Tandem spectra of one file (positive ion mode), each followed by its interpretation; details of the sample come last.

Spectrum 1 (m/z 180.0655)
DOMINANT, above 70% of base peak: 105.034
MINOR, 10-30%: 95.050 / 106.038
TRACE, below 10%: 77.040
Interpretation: Ion formula C9H10NO3+; adduct and structure open. Likely class: Benzene and substituted derivatives. Retention 87 s.
Annotated peaks: 95.050 C6H7O+; 105.034 C7H5O+

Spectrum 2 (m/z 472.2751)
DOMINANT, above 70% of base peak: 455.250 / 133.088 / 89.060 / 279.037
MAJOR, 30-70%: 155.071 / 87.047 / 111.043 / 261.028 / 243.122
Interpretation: Ion formula C20H42NO11+; adduct and structure open. Retention 207 s.
Annotated peaks: 89.060 C4H9O2+; 111.043 C6H7O2+; 155.071 C8H11O3+; 243.122 C12H19O5+; 455.250 C20H39O11+

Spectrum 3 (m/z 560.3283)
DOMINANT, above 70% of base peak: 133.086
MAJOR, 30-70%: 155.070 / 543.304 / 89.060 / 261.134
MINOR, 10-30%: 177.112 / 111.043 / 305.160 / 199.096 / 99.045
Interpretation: Ion C24H50NO13+, likely [M+NH4]+ of C24H46O13; structure open. Retention 220 s.
Annotated peaks: 89.060 C4H9O2+; 99.045 C5H7O2+; 111.043 C6H7O2+; 133.086 C6H13O3+; 155.070 C8H11O3+; 177.112 C8H17O4+; 199.096 C10H15O4+; 261.134 C12H21O6+; 305.160 C14H25O7+; 543.304 C24H47O13+

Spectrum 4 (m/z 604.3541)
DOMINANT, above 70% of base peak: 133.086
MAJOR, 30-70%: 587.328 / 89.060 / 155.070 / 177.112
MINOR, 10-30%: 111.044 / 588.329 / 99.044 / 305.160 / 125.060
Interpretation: Ion C26H54NO14+, likely [M+NH4]+ of C26H50O14; structure open. Retention 226 s.
Annotated peaks: 89.060 C4H9O2+; 99.044 C5H7O2+; 111.044 C6H7O2+; 125.060 C7H9O2+; 133.086 C6H13O3+; 155.070 C8H11O3+; 177.112 C8H17O4+; 305.160 C14H25O7+; 587.328 C26H51O14+

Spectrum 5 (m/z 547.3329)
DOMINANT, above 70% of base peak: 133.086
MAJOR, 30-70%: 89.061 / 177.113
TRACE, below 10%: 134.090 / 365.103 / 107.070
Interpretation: Ion formula C24H51O13+; adduct and structure open. Retention 228 s.
Annotated peaks: 89.061 C4H9O2+; 107.070 C4H11O3+; 133.086 C6H13O3+; 177.113 C8H17O4+

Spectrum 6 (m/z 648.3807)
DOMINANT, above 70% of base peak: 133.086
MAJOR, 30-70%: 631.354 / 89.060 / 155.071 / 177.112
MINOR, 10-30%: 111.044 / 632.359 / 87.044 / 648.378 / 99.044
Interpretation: Ion C28H58NO15+, likely [M+NH4]+ of C28H54O15; structure open. Retention 231 s.
Annotated peaks: 87.044 C4H7O2+; 89.060 C4H9O2+; 99.044 C5H7O2+; 111.044 C6H7O2+; 133.086 C6H13O3+; 155.071 C8H11O3+; 177.112 C8H17O4+; 631.354 C28H55O15+; 648.378 C28H58NO15+ (precursor)
Ranked candidates for C28H54O15 [M+NH4]+: 0.08 OCCOCCOCCOCCOCCOCCOC1COC2C(OCCOCCOCCOCCOCCO)COC12 (in silico); 0.05 O=C(O)CCCCC(=O)OCCOCCOCCOCCOCCOCCOCCOCCOCCOCCOCCO; 0.87 other

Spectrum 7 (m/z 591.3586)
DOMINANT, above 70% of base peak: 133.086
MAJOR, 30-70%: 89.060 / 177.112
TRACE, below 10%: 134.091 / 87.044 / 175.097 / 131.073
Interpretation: [M+H]+, C26H54O14, OCCOCCOCCOCCOCCOCCOCCOCCOCCOCCOCCOCCOCCO, HO-PEG13-OH [level 2]. Retention 234 s.
Annotated peaks: 87.044 C4H7O2+; 89.060 C4H9O2+ (piece *CCOCCO); 133.086 C6H13O3+ (piece *CCOCCOCCO); 175.097 C8H15O4+; 177.112 C8H17O4+ (piece *CCOCCOCCOCCO)

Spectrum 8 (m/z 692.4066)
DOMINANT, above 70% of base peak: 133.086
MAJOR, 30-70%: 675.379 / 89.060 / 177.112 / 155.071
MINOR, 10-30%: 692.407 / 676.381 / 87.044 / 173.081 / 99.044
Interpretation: Ion C30H62NO16+, likely [M+NH4]+ of C30H58O16; structure open. Retention 236 s.
Annotated peaks: 87.044 C4H7O2+; 89.060 C4H9O2+; 99.044 C5H7O2+; 133.086 C6H13O3+; 155.071 C8H11O3+; 173.081 C8H13O4+; 177.112 C8H17O4+; 675.379 C30H59O16+; 692.407 C30H62NO16+ (precursor)
Ranked candidates for C30H58O16 [M+NH4]+: 0.08 OCCOCCOCCOCCOCCOCCOC1COC2C(OCCOCCOCCOCCOCCOCCO)COC12 (in silico); 0.04 O=C(O)CCCCC(=O)OCCOCCOCCOCCOCCOCCOCCOCCOCCOCCOCCOCCO; 0.03 O=C(CCCCC(=O)OCCOCCOCCOCCOCCOCCO)OCCOCCOCCOCCOCCOCCO (in silico); 0.85 other

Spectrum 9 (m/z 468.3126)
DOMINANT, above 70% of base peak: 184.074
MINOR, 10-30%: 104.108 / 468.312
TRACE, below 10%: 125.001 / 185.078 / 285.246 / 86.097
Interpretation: LPC 14:0, C22H46NO7P, [M+H]+ (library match). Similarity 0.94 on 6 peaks. Retention 385 s.
Annotated peaks: 86.097 C5H12N+; 104.108 C5H14NO+; 125.001 C2H6O4P+; 184.074 C5H15NO4P+; 468.312 C22H47NO7P+ (precursor)

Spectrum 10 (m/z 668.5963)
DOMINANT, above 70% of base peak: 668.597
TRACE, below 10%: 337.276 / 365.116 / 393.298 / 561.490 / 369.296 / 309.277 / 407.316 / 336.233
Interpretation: Lipid Cer 42:3;O2 (C42H79NO3, [M+Na]+); chains and positions are not fixed. Another ion of the same compound would help confirm this. Retention 787 s.
Annotated peaks: 337.276 C21H37O3+; 668.597 C42H79NNaO3+ (precursor)

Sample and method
Source given for the study: food metagenome
MS platform: maXis
Extract: ethanol-water (19:1)
Food category: food_source_complex
Setting: solid material, frozen
Method: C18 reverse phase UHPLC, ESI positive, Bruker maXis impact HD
Material: Custard
Data set: GFOP - Food - Beverage - Data set 1
Keywords: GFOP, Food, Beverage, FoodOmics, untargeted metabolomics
